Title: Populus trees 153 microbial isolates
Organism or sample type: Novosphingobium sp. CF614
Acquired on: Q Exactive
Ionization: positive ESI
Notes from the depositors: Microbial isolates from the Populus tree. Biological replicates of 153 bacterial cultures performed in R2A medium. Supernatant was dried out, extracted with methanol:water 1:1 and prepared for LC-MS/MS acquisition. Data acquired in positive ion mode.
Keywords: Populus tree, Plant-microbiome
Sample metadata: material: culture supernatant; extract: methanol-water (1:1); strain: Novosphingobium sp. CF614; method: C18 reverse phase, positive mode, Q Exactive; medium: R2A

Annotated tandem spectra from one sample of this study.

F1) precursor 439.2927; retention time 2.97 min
**strong, > 25 %** 183.1497 [C10H19N2O+]	211.1446 [C11H19N2O2+]	229.1553 [C11H21N2O3+]	326.1220	326.2083 [C16H28N3O4+]
**weak, ≤ 25 %** 116.0707	120.0812 [C8H10N+]	126.0553 [C6H8NO2+]	166.0866	184.1529	209.1291	212.1484	213.1237 [C10H17N2O3+]	230.1586	282.1488	300.1601	327.1254	327.2117	340.1378	360.1829	439.2912 [precursor]
Best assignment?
Likely formula C22H38N4O5 ([M+H]+, ion C22H39N4O5+). Class: Polypeptides. Estimated probability 0.98.
Candidates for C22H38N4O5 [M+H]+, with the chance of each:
  0.09 CC(C)CC(N)C(=O)N1CCCC1C(=O)N1CCCC1C(=O)NC(CC(C)C)C(=O)O
  0.07 CCC(C)C(N)C(=O)N1CCCC1C(=O)N1CCCC1C(=O)NC(CC(C)C)C(=O)O (in silico)
  0.04 CCC(C)C(NC(=O)C1CCCN1C(=O)C1CCCN1C(=O)C(N)CC(C)C)C(=O)O (in silico)
  0.04 CCC(C)C(N)C(=O)N1CCCC1C(=O)N1CCCC1C(=O)NC(C(=O)O)C(C)CC (in silico)
  0.76 not listed

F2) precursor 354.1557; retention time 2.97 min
**strong, > 25 %** 120.0811 [C8H10N+]	216.1025 [C13H14NO2+]	336.1450 [C17H22NO6+ (loss of H2O)]
**weak, ≤ 25 %** 103.0392 [C4H7O3+]	103.0545	115.0392 [C5H7O3+]	121.0843	166.0867 [C9H12NO2+]	173.0602	189.0761 [C8H13O5+]	210.0766	217.1060	222.1131 [C12H16NO3+]	234.1131 [C13H16NO3+]	240.1235	244.0975 [C14H14NO3+]	262.1080 [C14H16NO4+ (loss of C3H8O3)]	290.1393	318.1345 [C17H20NO5+ (loss of 2 H2O)]	337.1485
Which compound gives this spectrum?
Composition C17H24NO7+; not identified further. Class: Carboxylic acids and derivatives. Estimated probability 1.00.

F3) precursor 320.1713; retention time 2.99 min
**strong, > 25 %** 182.1180 [C10H16NO2+]	302.1605 [C14H24NO6+ (loss of H2O)]
**weak, ≤ 25 %** 103.0392 [C4H7O3+]	146.0815 [C6H12NO3+]	154.1229 [C9H16NO+]	157.0862	183.1213	200.1283	210.1128 [C11H16NO3+]	228.1236 [C11H18NO4+ (loss of C3H8O3)]	231.1233 [C11H19O5+ (loss of C3H7NO2)]	259.1183	273.1605	284.1498 [C14H22NO5+ (loss of 2 H2O)]	303.1638	320.1690 [precursor]
What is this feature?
Likely formula C14H25NO7 ([M+H]+, ion C14H26NO7+). Class: Carboxylic acids and derivatives. Estimated probability 0.99.

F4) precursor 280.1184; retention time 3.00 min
**strong, > 25 %** 120.0810 [C8H10N+]	166.0867 [C9H12NO2+]	216.1025 [C13H14NO2+ (loss of CH2O2 + H2O)]
**weak, ≤ 25 %** 103.0544	115.0392 [C5H7O3+]	121.0843	131.0494 [C9H7O+]	144.0659 [C6H10NO3+]	149.0601	167.0900	173.0602	198.0918	217.1059	234.1131 [C13H16NO3+ (loss of CH2O2)]	234.1494	244.0975 [C14H14NO3+ (loss of 2 H2O)]	262.1080 [C14H16NO4+ (loss of H2O)]
Which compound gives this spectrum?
Composition C14H18NO5+; not identified further. Class: Carboxylic acids and derivatives. Estimated probability 1.00.

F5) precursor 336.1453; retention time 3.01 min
**strong, > 25 %** 120.0811 [C8H10N+]	216.1025 [C13H14NO2+]
**weak, ≤ 25 %** 103.0392 [C4H7O3+]	115.0393 [C5H7O3+]	123.0806	166.0868	173.0602	178.0867	181.0863 [C10H13O3+]	189.0762	217.1058	222.1130	227.0921	234.1131 [C13H16NO3+]	244.0975 [C14H14NO3+ (loss of C3H8O3)]	254.1393 [C13H20NO4+ (loss of C4H2O2)]	262.1080 [C14H16NO4+ (loss of C3H6O2)]	301.1296	302.1608	318.1348	336.1450 [precursor]
Which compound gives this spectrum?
Composition C17H22NO6+; not identified further. Estimated probability 0.97.

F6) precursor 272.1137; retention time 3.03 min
**strong, > 25 %** 180.1023 [C10H14NO2+ (loss of C2H4O4)]	208.0973 [C11H14NO3+ (loss of CH2O2 + H2O)]	226.1079 [C11H16NO4+ (loss of CH2O2)]
**weak, ≤ 25 %** 112.0395	113.0235 [C5H5O3+]	124.0396	132.1022 [C6H14NO2+]	136.1124	140.0345 [C6H6NO3+]	140.0710	141.0184	152.0710	152.1073	158.0452 [C6H8NO4+]	158.1179	162.0917 [C10H12NO+]	164.1075 [C10H14NO+]	166.0503	170.0451	182.1180 [C10H16NO2+ (loss of C2H2O4)]	209.1004	227.1113	253.1546	272.1138 [precursor]
Best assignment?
Likely formula C12H17NO6 ([M+H]+, ion C12H18NO6+). Class: Carboxylic acids and derivatives. Estimated probability 0.94.

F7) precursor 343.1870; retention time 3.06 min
**strong, > 25 %** 184.0972 [C9H14NO3+]	198.1129 [C10H16NO3+]	212.0922 [C10H14NO4+]	226.1079 [C11H16NO4+]	229.1552 [C11H21N2O3+]	325.1765 [C16H25N2O5+ (loss of H2O)]
**weak, ≤ 25 %** 115.0392	116.0708 [C5H10NO2+]	129.0548	138.0916	152.1073 [C9H14NO+]	166.0866	180.1023 [C10H14NO2+]	182.1180	183.1495	185.1006	213.0956	215.1395	227.1115	228.1234	230.1590	254.1393 [C13H20NO4+ (loss of C3H7NO2)]	279.1709 [C15H23N2O3+ (loss of CH2O2 + H2O)]	280.1186 [C14H18NO5+ (loss of C2H9NO)]	297.1815 [C15H25N2O4+ (loss of CH2O2)]	298.1293	326.1797	343.1874 [precursor]
Which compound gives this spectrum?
Likely formula C16H26N2O6 ([M+H]+, ion C16H27N2O6+). Estimated probability 0.96.
Candidates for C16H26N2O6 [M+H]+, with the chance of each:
  0.07 CCC(C)C(NC(=O)C1CCCN1C(=O)CCCC(=O)O)C(=O)O (in silico)
  0.05 CC(C)CC(NC(=O)C1CCCN1C(=O)CCCC(=O)O)C(=O)O (in silico)
  0.88 not listed

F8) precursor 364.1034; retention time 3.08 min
**strong, > 25 %** 120.0811 [C8H10N+]	166.0867 [C9H12NO2+]	196.0762 [C13H10NO+]	237.1215	238.0869 [C15H12NO2+]	251.1373	254.0819 [C15H12NO3+]	256.0974 [C15H14NO3+]	272.0926 [C15H14NO4+ (loss of C2H4O4)]	284.0925 [C16H14NO4+ (loss of CH4O4)]	300.0874 [C16H14NO5+ (loss of CH2O2 + H2O)]	318.0981 [C16H16NO6+ (loss of CH2O2)]
**weak, ≤ 25 %** 119.0732 [C8H9N+•]	131.0495 [C9H7O+]	137.0236 [C7H5O3+]	146.0603 [C9H8NO+]	153.0185 [C7H5O4+]	155.0342 [C7H7O4+]	158.0969 [C11H12N+]	181.0134 [C8H5O5+]	210.0919 [C14H12NO+]	226.0870 [C14H12NO2+]	240.0661 [C14H10NO3+]	242.0817 [C14H12NO3+]	274.1082 [C15H16NO4+ (loss of C2H2O4)]	282.0768 [C16H12NO4+ (loss of CH6O4)]	319.1013	346.0931 [C17H16NO7+ (loss of H2O)]
Best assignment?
Likely formula C17H17NO8 ([M+H]+, ion C17H18NO8+). Class: Carboxylic acids and derivatives. Estimated probability 0.96.

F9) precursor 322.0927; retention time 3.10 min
**strong, > 25 %** 107.0494 [C7H7O+]	123.0443 [C7H7O2+]	128.1073	136.0760 [C8H10NO+]	147.0443 [C9H7O2+]	165.0550 [C9H9O3+]	182.0816 [C9H12NO3+]	214.0867 [C13H12NO2+]	230.0817 [C13H12NO3+ (loss of C2H4O4)]	248.0924 [C13H14NO4+ (loss of C2H2O3)]	258.0767 [C14H12NO4+ (loss of CH2O2 + H2O)]	258.1706	276.0873 [C14H14NO5+ (loss of CH2O2)]
**weak, ≤ 25 %** 113.0236 [C5H5O3+]	119.0494 [C8H7O+]	135.0681 [C8H9NO+•]	156.1386	170.0451 [C7H8NO4+]	186.0917 [C12H12NO+]	198.0399 [C8H8NO5+]	202.0863 [C12H12NO2+]	212.0711 [C13H10NO2+]	216.0509 [C8H10NO6+]	231.0850	259.1741	277.0908	281.0402	322.0928 [precursor]
Identity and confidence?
Composition C15H16NO7+; not identified further. Class: Carboxylic acids and derivatives. Estimated probability 1.00.

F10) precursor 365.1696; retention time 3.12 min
**strong, > 25 %** 251.1372 [C11H20N2NaO3+]	365.1702 [precursor]
**weak, ≤ 25 %** 120.0810	138.0528 [C5H9NNaO2+]	154.0841	209.0903	223.0540	237.1215 [C10H18N2NaO3+]	252.0848 [C10H15NNaO5+]	252.1408
Best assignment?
Likely formula C16H26N2O6 ([M+Na]+, ion C16H26N2NaO6+). Estimated probability 0.98.

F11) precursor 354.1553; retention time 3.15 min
**strong, > 25 %** 120.0809 [C8H10N+]	216.1023 [C13H14NO2+]	336.1447 [C17H22NO6+ (loss of H2O)]
**weak, ≤ 25 %** 103.0391 [C4H7O3+]	103.0543	115.0391 [C5H7O3+]	121.0842	166.0865	167.1545	189.0760 [C8H13O5+]	195.1494	217.1058	222.1128 [C12H16NO3+]	223.1445	234.1129 [C13H16NO3+]	244.0972 [C14H14NO3+]	257.1862	262.1078 [C14H16NO4+ (loss of C3H8O3)]	290.1393	318.1341 [C17H20NO5+ (loss of 2 H2O)]	337.1480
Identity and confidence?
Likely formula C17H23NO7 ([M+H]+, ion C17H24NO7+). Class: Carboxylic acids and derivatives. Estimated probability 1.00.

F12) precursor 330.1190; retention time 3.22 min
**strong, > 25 %** 222.1130 [C12H16NO3+]	238.1078 [C12H16NO4+ (loss of C2H4O4)]	240.1234 [C12H18NO4+ (loss of C2H2O4)]	266.1029 [C13H16NO5+ (loss of CH2O2 + H2O)]	284.1135 [C13H18NO6+ (loss of CH2O2)]
**weak, ≤ 25 %** 132.1021 [C6H14NO2+]	137.0236 [C7H5O3+]	153.0184 [C7H5O4+]	154.0502 [C7H8NO3+]	154.0865 [C8H12NO2+]	155.0341 [C7H7O4+]	170.0451 [C7H8NO4+]	176.1073 [C11H14NO+]	180.0295 [C8H6NO4+]	181.0134 [C8H5O5+]	194.1177 [C11H16NO2+]	198.0401 [C8H8NO5+]	204.1024 [C12H14NO2+]	210.0401 [C9H8NO5+]	210.1493	212.1286 [C11H18NO3+]	216.0510 [C8H10NO6+]	220.0973 [C12H14NO3+]	248.0923 [C13H14NO4+ (loss of CH6O4)]	267.1059	285.1162	311.1606	312.1080 [C14H18NO7+ (loss of H2O)]
Identity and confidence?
Likely formula C14H19NO8 ([M+H]+, ion C14H20NO8+). Class: Carboxylic acids and derivatives. Estimated probability 0.97.

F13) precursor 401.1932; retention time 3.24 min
**strong, > 25 %** 116.0708 [C5H10NO2+]	129.1025 [C6H13N2O+]	226.1443 [C12H20NO3+]	254.1392 [C13H20NO4+]	267.1710 [C14H23N2O3+]	365.1716 [C18H25N2O6+ (loss of 2 H2O)]	383.1823 [C18H27N2O7+ (loss of H2O)]
**weak, ≤ 25 %** 102.0552 [C4H8NO2+]	130.0865 [C6H12NO2+]	147.1131 [C6H15N2O2+]	180.1385 [C11H18NO+]	199.1081 [C9H15N2O3+]	208.1338 [C12H18NO2+]	222.1132 [C12H16NO3+]	238.1082 [C12H16NO4+]	239.1759 [C13H23N2O2+]	240.1234 [C12H18NO4+]	242.1028 [C11H16NO5+]	245.1140 [C10H17N2O5+]	256.1549 [C13H22NO4+]	268.1185 [C13H18NO5+]	270.0980 [C12H16NO6+]	284.1134 [C13H18NO6+]	285.1815 [C14H25N2O4+]	337.1482	337.1765 [C17H25N2O5+ (loss of CH2O2 + H2O)]	355.1875 [C17H27N2O6+ (loss of CH2O2)]	384.1861
What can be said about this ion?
Likely formula C18H28N2O8 ([M+H]+, ion C18H29N2O8+). Class: Carboxylic acids and derivatives. Estimated probability 0.94.

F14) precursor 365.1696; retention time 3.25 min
**strong, > 25 %** 251.1372 [C11H20N2NaO3+]	365.1704 [precursor]
**weak, ≤ 25 %** 104.0531	120.0810 [C8H10N+]	138.0529	154.0862 [C8H12NO2+]	166.0863	175.0425	180.1023 [C10H14NO2+]	200.0923 [C9H14NO4+]	228.1059	230.1181 [C14H16NO2+]	234.1127	249.0798	252.0848 [C10H15NNaO5+]	252.1406	276.1232 [C15H18NO4+ (loss of CH8NNaO2)]	330.1554	330.1916	348.1481
What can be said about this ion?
Likely formula C16H26N2O6 ([M+Na]+, ion C16H26N2NaO6+). This ion alone may not settle the call. Estimated probability 0.90.

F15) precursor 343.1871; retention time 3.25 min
**strong, > 25 %** 184.0972 [C9H14NO3+]	212.0921 [C10H14NO4+]	325.1764 [C16H25N2O5+ (loss of H2O)]
**weak, ≤ 25 %** 115.0392 [C5H7O3+]	116.0708 [C5H10NO2+]	138.0916	158.0968	166.0866	182.1179	183.1496 [C10H19N2O+]	184.1336	185.1005	211.1443	213.0955	226.1078	228.1236	229.1552 [C11H21N2O3+]	230.1585	241.1553	254.1392 [C13H20NO4+ (loss of C3H7NO2)]	297.1813 [C15H25N2O4+ (loss of CH2O2)]	298.1299	326.1797
Which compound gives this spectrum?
Likely formula C16H26N2O6 ([M+H]+, ion C16H27N2O6+). Estimated probability 0.99.
Candidates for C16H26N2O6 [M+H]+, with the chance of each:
  0.07 CCC(C)C(NC(=O)C1CCCN1C(=O)CCCC(=O)O)C(=O)O (in silico)
  0.05 CC(C)CC(NC(=O)C1CCCN1C(=O)CCCC(=O)O)C(=O)O (in silico)
  0.88 not listed

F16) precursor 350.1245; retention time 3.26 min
**strong, > 25 %** 120.0810 [C8H10N+]	166.0866 [C9H12NO2+]	286.1079 [C16H16NO4+ (loss of CH2O2 + H2O)]	304.1186 [C16H18NO5+ (loss of CH2O2)]
**weak, ≤ 25 %** 103.0391 [C4H7O3+]	103.0543	121.0843	128.1075	139.0392 [C7H7O3+]	167.0343 [C8H7O4+]	177.0549 [C10H9O3+]	185.0449 [C8H9O5+]	189.0550	195.0744	205.0500	216.1026 [C13H14NO2+]	222.1131	230.1181 [C14H16NO2+]	240.1023 [C15H14NO2+]	258.1131 [C15H16NO3+ (loss of C2H4O4)]	260.1285	268.0974 [C16H14NO3+ (loss of CH6O4)]	287.1117	303.1348	305.1224	314.1028	332.1136	332.1494
Best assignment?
Likely formula C17H19NO7 ([M+H]+, ion C17H20NO7+). Class: Carboxylic acids and derivatives. Estimated probability 0.95.

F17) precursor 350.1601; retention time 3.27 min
**strong, > 25 %** 120.0810 [C8H10N+]	230.1181 [C14H16NO2+]	304.1186 [C16H18NO5+ (loss of C2H6O)]
**weak, ≤ 25 %** 103.0392 [C4H7O3+]	103.0544	121.0843	129.0548	131.0494	139.0392	166.0866 [C9H12NO2+]	167.0343 [C8H7O4+]	177.0549	185.0448 [C8H9O5+]	189.0550	203.0918 [C9H15O5+]	216.1023	222.1131 [C12H16NO3+]	231.1215	240.1025	258.1130 [C15H16NO3+ (loss of C3H8O3)]	268.0973 [C16H14NO3+ (loss of C2H10O3)]	286.1079 [C16H16NO4+ (loss of C2H8O2)]	287.1115	305.1222	314.1028	332.1504	350.1601 [precursor]
Annotation?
Composition C18H24NO6+; not identified further. Class: Carboxylic acids and derivatives. Estimated probability 1.00.

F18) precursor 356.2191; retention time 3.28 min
**strong, > 25 %** 132.1022 [C6H14NO2+]	197.1288 [C10H17N2O2+]
**weak, ≤ 25 %** 100.1123 [C6H14N+]	116.0709	129.0661 [C5H9N2O2+]	133.1054	183.1859 [C11H23N2+]	198.1323	210.0764	211.1809 [C12H23N2O+]	225.1239 [C11H17N2O3+]	228.1212	239.1758 [C13H23N2O2+]	310.1292	338.1057
What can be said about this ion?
Likely formula C17H29N3O5 ([M+H]+, ion C17H30N3O5+). Estimated probability 0.91.

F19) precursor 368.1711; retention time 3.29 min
**strong, > 25 %** 120.0810 [C8H10N+]	230.1180 [C14H16NO2+]	350.1605 [C18H24NO6+ (loss of H2O)]
**weak, ≤ 25 %** 101.0599	103.0391 [C4H7O3+]	103.0544	121.0843	129.0548 [C6H9O3+]	166.0867	203.0917 [C9H15O5+]	222.1129 [C12H16NO3+]	231.0870	231.1215	240.1233	248.1286 [C14H18NO3+]	258.1130 [C15H16NO3+]	276.1236	304.1546	332.1497 [C18H22NO5+ (loss of 2 H2O)]	351.1639	368.1687 [precursor]
What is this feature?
Likely formula C18H25NO7 ([M+H]+, ion C18H26NO7+). Class: Carboxylic acids and derivatives. Estimated probability 1.00.

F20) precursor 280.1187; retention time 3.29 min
**strong, > 25 %** 120.0810 [C8H10N+]	166.0866 [C9H12NO2+]	216.1024 [C13H14NO2+ (loss of CH2O2 + H2O)]
**weak, ≤ 25 %** 103.0544	115.0392 [C5H7O3+]	121.0843	131.0493 [C9H7O+]	149.0600	167.0899	217.1058	231.1133	234.1130 [C13H16NO3+ (loss of CH2O2)]	244.0973 [C14H14NO3+ (loss of 2 H2O)]	262.1079 [C14H16NO4+ (loss of H2O)]
What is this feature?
Likely formula C14H17NO5 ([M+H]+, ion C14H18NO5+). Class: Carboxylic acids and derivatives. Estimated probability 1.00.
Candidates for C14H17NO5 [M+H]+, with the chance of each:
  0.14 5-[[(1S)-1-carboxy-2-phenylethyl]amino]-5-oxopentanoic acid, O=C(O)CCCC(=O)NC(Cc1ccccc1)C(=O)O
  0.04 CC(CC(=O)NC(Cc1ccccc1)C(=O)O)C(=O)O (in silico)
  0.04 CC(CC(=O)O)C(=O)NC(Cc1ccccc1)C(=O)O (in silico)
  0.78 not listed
